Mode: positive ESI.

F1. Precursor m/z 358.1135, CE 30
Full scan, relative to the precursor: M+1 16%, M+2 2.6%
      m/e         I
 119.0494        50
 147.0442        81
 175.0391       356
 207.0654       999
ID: Composition C15H20NO9+; not identified further. (p = 0.99). Retention time: 330 s.
Peaks:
  207.0654 = C11H11O4+
  175.0391 = C10H7O3+
  147.0442 = C9H7O2+
  119.0494 = C8H7O+

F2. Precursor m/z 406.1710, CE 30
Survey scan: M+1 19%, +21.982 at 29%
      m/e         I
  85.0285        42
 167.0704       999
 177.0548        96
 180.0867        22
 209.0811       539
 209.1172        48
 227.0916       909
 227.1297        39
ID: Composition C17H28NO10+; not identified further. (p = 1.00). Retention time: 335 s.
Peaks:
  227.0916 = C11H15O5+
  209.1172 = C12H17O3+
  209.0811 = C11H13O4+
  177.0548 = C10H9O3+
  167.0704 = C9H11O3+
  85.0285 = C4H5O2+

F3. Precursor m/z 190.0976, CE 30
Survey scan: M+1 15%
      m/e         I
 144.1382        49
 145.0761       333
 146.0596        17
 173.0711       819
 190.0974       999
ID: Ion C10H12N3O+, likely [M+H]+ of C10H11N3O; structure open. (p = 0.95). Retention time: 339 s.
Peaks:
  190.0974 = C10H12N3O+ precursor
  173.0711 = C10H9N2O+ (NH3 lost)
  145.0761 = C9H9N2+ (CH3NO lost)

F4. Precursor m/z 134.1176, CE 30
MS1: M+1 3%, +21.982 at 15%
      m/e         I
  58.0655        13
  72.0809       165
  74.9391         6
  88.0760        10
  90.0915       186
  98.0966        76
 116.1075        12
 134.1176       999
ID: Composition C6H16NO2+; not identified further. Likely class: Organonitrogen compounds. (p = 1.00). Retention time: 339 s.
Peaks:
  134.1176 = C6H16NO2+ precursor
  116.1075 = C6H14NO+ (H2O lost)
  98.0966 = C6H12N+ (2 H2O lost)
  90.0915 = C4H12NO+ (C2H4O lost)
  88.0760 = C4H10NO+ (C2H6O lost)
  72.0809 = C4H10N+ (C2H6O2 lost)
  58.0655 = C3H8N+ (C3H8O2 lost)

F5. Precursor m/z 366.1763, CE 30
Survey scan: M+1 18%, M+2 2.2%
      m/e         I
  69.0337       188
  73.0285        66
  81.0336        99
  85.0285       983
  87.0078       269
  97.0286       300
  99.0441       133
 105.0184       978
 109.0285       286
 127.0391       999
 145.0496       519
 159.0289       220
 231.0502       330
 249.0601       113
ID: Ion C15H28NO9+, likely [M+NH4]+ of C15H24O9; structure open. (p = 1.00). Retention time: 347 s.
Possible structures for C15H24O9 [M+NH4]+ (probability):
  43% CCC=CCCOC1OC(COC(=O)CC(=O)O)C(O)C(O)C1O
  57% other
Peaks:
  249.0601 = C9H13O8+
  159.0289 = C6H7O5+
  145.0496 = C6H9O4+
  127.0391 = C6H7O3+
  109.0285 = C6H5O2+
  105.0184 = C3H5O4+
  99.0441 = C5H7O2+
  97.0286 = C5H5O2+
  87.0078 = C3H3O3+
  85.0285 = C4H5O2+
  81.0336 = C5H5O+
  73.0285 = C3H5O2+
  69.0337 = C4H5O+

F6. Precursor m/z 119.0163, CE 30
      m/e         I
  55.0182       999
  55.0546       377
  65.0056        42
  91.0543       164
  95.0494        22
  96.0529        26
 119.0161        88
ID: Composition C4H7O2S+; not identified further. (p = 0.99). Retention time: 347 s.
Possible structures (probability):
  22% 3-methylsulfinylpropanoic acid, C[S+]([O-])CCC(=O)O as [M+H-H2O]+
  6% methylsulfanyl prop-2-enoate, C=CC(=O)OSC as [M+H]+
  72% other
Peaks:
  119.0161 = C4H7O2S+ precursor
  65.0056 = CH5OS+ (C3H2O lost)
  55.0546 = C4H7+ (O2S lost)
  55.0182 = C3H3O+ (CH4OS lost)

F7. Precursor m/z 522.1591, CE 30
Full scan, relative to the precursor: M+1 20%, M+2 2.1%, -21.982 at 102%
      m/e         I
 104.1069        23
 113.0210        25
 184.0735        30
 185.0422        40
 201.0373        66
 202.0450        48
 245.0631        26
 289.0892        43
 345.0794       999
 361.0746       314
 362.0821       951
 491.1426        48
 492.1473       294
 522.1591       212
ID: Ion C22H29NNaO12+, likely [M+Na]+ of C22H29NO12; structure open. (p = 0.97). Retention time: 351 s.
Possible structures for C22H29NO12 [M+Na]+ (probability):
  44% COn1cc(CC2(O)C(=O)OC(C(CO)OC3OC(CO)C(O)C(O)C3O)C2O)c2ccccc21
  4% COn1cc(CC2(O)C(=O)OC(C(O)COC3OC(CO)C(O)C(O)C3O)C2O)c2ccccc21 (in silico)
  52% other
Peaks:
  522.1591 = C22H29NNaO12+ precursor
  492.1473 = C21H27NNaO11+ (CH2O lost)
  361.0746 = C12H18NaO11+
  345.0794 = C12H18NaO10+
  289.0892 = C10H18NaO8+
  201.0373 = C6H10NaO6+
  185.0422 = C6H10NaO5+

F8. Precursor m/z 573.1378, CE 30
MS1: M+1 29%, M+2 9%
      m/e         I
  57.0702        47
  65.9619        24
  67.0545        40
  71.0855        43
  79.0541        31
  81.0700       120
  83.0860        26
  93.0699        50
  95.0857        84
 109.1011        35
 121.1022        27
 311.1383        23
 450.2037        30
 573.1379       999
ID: Ion C26H30KO12+, likely [M+K]+ of C26H30O12; structure open. Another ion of the same compound would help confirm this. (p = 0.92). Retention time: 357 s.
Peaks:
  573.1379 = C26H30KO12+ precursor
  121.1022 = C9H13+
  109.1011 = C8H13+
  95.0857 = C7H11+
  93.0699 = C7H9+
  83.0860 = C6H11+
  81.0700 = C6H9+
  79.0541 = C6H7+
  71.0855 = C5H11+
  67.0545 = C5H7+
  57.0702 = C4H9+

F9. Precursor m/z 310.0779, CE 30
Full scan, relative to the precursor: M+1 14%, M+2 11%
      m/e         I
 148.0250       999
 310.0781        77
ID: Tentative composition C11H20NO5S2+. (p = 0.51). Retention time: 363 s.
Possible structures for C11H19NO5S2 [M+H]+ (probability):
  12% CSC=CCC(=N)SC1OC(CO)C(O)C(O)C1O (in silico)
  88% other
Peaks:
  310.0781 = C11H20NO5S2+ precursor
  148.0250 = C5H10NS2+

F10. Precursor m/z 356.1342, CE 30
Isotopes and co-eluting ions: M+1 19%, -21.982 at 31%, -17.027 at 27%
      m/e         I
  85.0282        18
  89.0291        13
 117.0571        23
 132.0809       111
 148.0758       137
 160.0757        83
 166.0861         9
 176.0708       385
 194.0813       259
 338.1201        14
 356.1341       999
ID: Tentative composition C16H22NO8+. (p = 0.77). Retention time: 368 s.
Peaks:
  356.1341 = C16H22NO8+ precursor
  194.0813 = C10H12NO3+
  176.0708 = C10H10NO2+
  160.0757 = C10H10NO+
  148.0758 = C9H10NO+
  132.0809 = C9H10N+
  85.0282 = C4H5O2+

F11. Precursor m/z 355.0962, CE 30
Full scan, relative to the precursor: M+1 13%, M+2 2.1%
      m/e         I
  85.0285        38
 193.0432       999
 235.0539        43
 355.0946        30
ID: Ion C15H19N2O6S+, likely [M+H]+ of C15H18N2O6S; structure open. (p = 0.94). Retention time: 372 s.
Peaks:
  355.0946 = C15H19N2O6S+ precursor
  235.0539 = C11H11N2O2S+
  193.0432 = C9H9N2OS+

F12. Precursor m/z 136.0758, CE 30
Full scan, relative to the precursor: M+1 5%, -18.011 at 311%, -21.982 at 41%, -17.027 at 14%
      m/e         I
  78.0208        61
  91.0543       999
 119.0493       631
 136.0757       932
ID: Composition C8H10NO+; not identified further. (p = 0.98). Retention time: 373 s.
Peaks:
  136.0757 = C8H10NO+ precursor
  119.0493 = C8H7O+ (NH3 lost)
  91.0543 = C7H7+ (CH3NO lost)

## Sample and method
Organism: Arabidopsis thaliana
Mass spectrometer: Thermo Q Exactive HF hybrid Orbitrap
Material: plant tissue
Method: HILIC amide, positive mode
Dataset: Arabidopsis Nit1 knockout metabolomics
